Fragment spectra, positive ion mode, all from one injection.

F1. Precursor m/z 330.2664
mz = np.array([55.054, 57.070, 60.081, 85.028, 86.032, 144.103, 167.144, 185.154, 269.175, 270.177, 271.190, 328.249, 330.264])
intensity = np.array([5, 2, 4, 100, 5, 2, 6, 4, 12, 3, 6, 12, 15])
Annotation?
Fragments are those of a acylcarnitine. Mass fits CAR 11:0, C18H35NO4, as [M+H]+. Branching and the place of the chain on the backbone are not determined. Elutes at 861 s.
Peak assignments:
- 55.054 C4H7+
- 60.081 C3H10N+
- 85.028 C4H5O2+
- 167.144 C11H19O+
- 271.190 C15H27O4+ (loss of C3H9N)
- 330.264 C18H36NO4+ precursor

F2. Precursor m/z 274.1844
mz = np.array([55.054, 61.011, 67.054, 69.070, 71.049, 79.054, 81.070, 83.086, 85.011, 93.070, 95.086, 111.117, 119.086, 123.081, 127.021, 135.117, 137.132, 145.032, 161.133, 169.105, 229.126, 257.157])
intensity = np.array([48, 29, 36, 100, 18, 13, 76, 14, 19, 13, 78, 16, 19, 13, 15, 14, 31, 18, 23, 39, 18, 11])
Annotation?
Ion formula C14H28NO2S+; adduct and structure open. (p = 0.99). Elutes at 792 s.
Peak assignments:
- 55.054 C4H7+
- 61.011 C2H5S+
- 67.054 C5H7+
- 69.070 C5H9+
- 71.049 C4H7O+
- 79.054 C6H7+
- 81.070 C6H9+
- 83.086 C6H11+
- 85.011 C4H5S+
- 93.070 C7H9+
- 95.086 C7H11+
- 111.117 C8H15+
- 119.086 C9H11+
- 123.081 C8H11O+
- 127.021 C6H7OS+
- 135.117 C10H15+
- 137.132 C10H17+
- 145.032 C6H9O2S+
- 161.133 C12H17+
- 169.105 C10H17S+
- 229.126 C12H21O2S+ (loss of C2H7N)
- 257.157 C14H25O2S+ (loss of NH3)

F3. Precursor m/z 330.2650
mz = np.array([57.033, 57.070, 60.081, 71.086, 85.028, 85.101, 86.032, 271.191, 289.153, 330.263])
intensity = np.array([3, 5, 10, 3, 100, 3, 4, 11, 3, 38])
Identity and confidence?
[M+H]+ of CAR 11:0, C18H35NO4 (rule-based lipid annotation). Elutes at 883 s.
Peak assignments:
- 57.070 C4H9+
- 60.081 C3H10N+
- 85.028 C4H5O2+
- 271.191 C15H27O4+ (loss of C3H9N)
- 330.263 C18H36NO4+ precursor

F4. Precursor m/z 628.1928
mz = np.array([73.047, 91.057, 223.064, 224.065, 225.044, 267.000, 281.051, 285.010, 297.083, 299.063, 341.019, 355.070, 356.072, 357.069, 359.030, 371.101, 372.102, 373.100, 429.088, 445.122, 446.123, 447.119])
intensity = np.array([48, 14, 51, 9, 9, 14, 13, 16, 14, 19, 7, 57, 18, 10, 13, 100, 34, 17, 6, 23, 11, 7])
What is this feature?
Formula only (level 4): ion C27H34NO16+; adduct uncertain. Elutes at 1226 s.
Peak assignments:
- 267.000 C7H7O11+
- 281.051 C9H13O10+
- 285.010 C7H9O12+
- 297.083 C10H17O10+
- 341.019 C6H13O16+
- 355.070 C8H19O15+
- 429.088 C14H21O15+
- 446.123 C25H20NO7+

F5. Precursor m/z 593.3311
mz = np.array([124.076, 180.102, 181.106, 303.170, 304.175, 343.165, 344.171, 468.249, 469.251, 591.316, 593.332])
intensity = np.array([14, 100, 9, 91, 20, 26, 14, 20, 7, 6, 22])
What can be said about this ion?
Likely formula C33H44N4O6 ([M+H]+, ion C33H45N4O6+). Class: Tetrapyrroles and derivatives. (p = 0.99). Elutes at 765 s.
Peak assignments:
- 124.076 C7H10NO+
- 180.102 C10H14NO2+
- 303.170 C17H23N2O3+
- 343.165 C19H23N2O4+
- 468.249 C26H34N3O5+
- 593.332 C33H45N4O6+ precursor
Chance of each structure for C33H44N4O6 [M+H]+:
- 47% Urobilinogen, CCC1=C(C)C(Cc2[nH]c(Cc3[nH]c(CC4NC(=O)C(C)=C4CC)c(C)c3CCC(=O)O)c(CCC(=O)O)c2C)NC1=O
- 14% CCC1=C(C)C(Cc2[nH]c(Cc3[nH]c(CC4NC(=O)C(CC)=C4C)c(C)c3CCC(=O)O)c(CCC(=O)O)c2C)NC1=O
- 39% other

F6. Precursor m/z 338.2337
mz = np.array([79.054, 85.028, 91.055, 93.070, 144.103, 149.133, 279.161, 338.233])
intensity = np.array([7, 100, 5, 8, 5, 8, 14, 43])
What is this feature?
acylcarnitine; CAR 12:3; C19H31NO4; [M+H]+. Double-bond position and branching are not determined. Elutes at 768 s.
Peak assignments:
- 79.054 C6H7+
- 85.028 C4H5O2+
- 91.055 C7H7+
- 93.070 C7H9+
- 144.103 C7H14NO2+
- 149.133 C11H17+
- 279.161 C16H23O4+ (loss of C3H9N)
- 338.233 C19H32NO4+ precursor

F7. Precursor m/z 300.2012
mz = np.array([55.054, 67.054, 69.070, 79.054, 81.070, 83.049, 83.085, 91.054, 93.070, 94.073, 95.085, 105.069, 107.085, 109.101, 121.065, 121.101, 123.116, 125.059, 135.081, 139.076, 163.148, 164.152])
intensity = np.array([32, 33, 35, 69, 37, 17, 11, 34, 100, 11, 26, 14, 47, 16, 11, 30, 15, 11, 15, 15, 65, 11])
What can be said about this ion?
Ion formula C16H30NO2S+; adduct and structure open. (p = 0.93). Elutes at 870 s.
Peak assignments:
- 55.054 C4H7+
- 67.054 C5H7+
- 69.070 C5H9+
- 79.054 C6H7+
- 81.070 C6H9+
- 83.049 C5H7O+
- 83.085 C6H11+
- 91.054 C7H7+
- 93.070 C7H9+
- 95.085 C7H11+
- 105.069 C8H9+
- 107.085 C8H11+
- 109.101 C8H13+
- 121.065 C8H9O+
- 121.101 C9H13+
- 123.116 C9H15+
- 125.059 C7H9O2+
- 135.081 C9H11O+
- 139.076 C8H11O2+
- 163.148 C12H19+

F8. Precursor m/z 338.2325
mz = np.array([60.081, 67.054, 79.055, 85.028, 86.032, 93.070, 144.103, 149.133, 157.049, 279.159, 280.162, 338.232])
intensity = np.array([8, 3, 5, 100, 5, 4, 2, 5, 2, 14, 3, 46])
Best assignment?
Ion formula C19H32NO4+; adduct and structure open. (p = 1.00). Elutes at 771 s.
Peak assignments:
- 60.081 C3H10N+
- 79.055 C6H7+
- 85.028 C4H5O2+
- 93.070 C7H9+
- 149.133 C11H17+
- 279.159 C16H23O4+ (loss of C3H9N)
- 338.232 C19H32NO4+ precursor

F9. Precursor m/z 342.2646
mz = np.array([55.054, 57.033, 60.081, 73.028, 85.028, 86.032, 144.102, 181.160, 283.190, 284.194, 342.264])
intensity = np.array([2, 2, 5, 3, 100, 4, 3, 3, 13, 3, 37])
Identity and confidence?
CAR 12:1, C19H35NO4, [M+H]+; acylcarnitine by its class-specific fragments. Double-bond position and branching are not determined. Elutes at 927 s.
Peak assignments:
- 60.081 C3H10N+
- 85.028 C4H5O2+
- 283.190 C16H27O4+ (loss of C3H9N)
- 342.264 C19H36NO4+ precursor

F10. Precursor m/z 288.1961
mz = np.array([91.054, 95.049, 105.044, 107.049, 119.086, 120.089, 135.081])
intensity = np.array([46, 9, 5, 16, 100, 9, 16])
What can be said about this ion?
Likely formula C18H22O2 ([M+NH4]+, ion C18H26NO2+). Class: Benzene and substituted derivatives. (p = 0.97). Elutes at 1014 s.
Peak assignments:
- 91.054 C7H7+
- 95.049 C6H7O+
- 107.049 C7H7O+
- 119.086 C9H11+
- 135.081 C9H11O+
Chance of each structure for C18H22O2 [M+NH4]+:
- 10% Dicumyl peroxide, CC(C)(OOC(C)(C)c1ccccc1)c1ccccc1
- 90% other

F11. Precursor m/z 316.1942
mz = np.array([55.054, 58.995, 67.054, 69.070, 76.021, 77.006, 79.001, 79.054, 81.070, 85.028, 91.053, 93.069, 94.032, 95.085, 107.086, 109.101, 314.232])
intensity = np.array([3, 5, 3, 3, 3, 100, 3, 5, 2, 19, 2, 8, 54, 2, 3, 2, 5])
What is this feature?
Ion formula C16H30NO3S+; adduct and structure open. (p = 0.92). Elutes at 762 s.
Peak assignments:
- 58.995 C2H3S+
- 77.006 C2H5OS+
- 79.054 C6H7+
- 85.028 C4H5O2+
- 93.069 C7H9+
- 94.032 C2H8NOS+

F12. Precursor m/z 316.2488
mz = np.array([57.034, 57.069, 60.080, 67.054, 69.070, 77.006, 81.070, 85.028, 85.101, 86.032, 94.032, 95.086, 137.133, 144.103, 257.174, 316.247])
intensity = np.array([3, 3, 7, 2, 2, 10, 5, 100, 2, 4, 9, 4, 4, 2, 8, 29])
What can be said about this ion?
Level 3: CAR 10:0 | C17H33NO4 | [M+H]+. Elutes at 800 s.
Peak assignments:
- 60.080 C3H10N+
- 81.070 C6H9+
- 85.028 C4H5O2+
- 95.086 C7H11+
- 257.174 C14H25O4+ (loss of C3H9N)
- 316.247 C17H34NO4+ precursor

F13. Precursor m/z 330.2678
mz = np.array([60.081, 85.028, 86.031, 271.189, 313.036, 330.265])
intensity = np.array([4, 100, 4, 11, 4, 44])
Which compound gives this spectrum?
acylcarnitine; CAR 11:0; C18H35NO4; [M+H]+. Branching and the place of the chain on the backbone are not determined. Elutes at 870 s.
Peak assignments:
- 60.081 C3H10N+
- 85.028 C4H5O2+
- 271.189 C15H27O4+ (loss of C3H9N)
- 330.265 C18H36NO4+ precursor

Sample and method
Species: Homo sapiens
Acquired on: impact II
Preparation in this study: Standard mixture and urine analysed by reversed-phase LC, positive electrospray ionization, Bruker impact II QTOF, data-dependent acquisition; high and low sample amounts, triplicate injections.
Dose: High concentration
Method: reversed-phase, positive mode
Material: urine
Study: MetaboLights MTBLS1572 - GNPS Comparison of Full-Scan, Data-Dependent, and Data-Independent Acquisition Modes in Liquid Chromatography-Mass Spectrometry Based Untargeted Metabolomics.
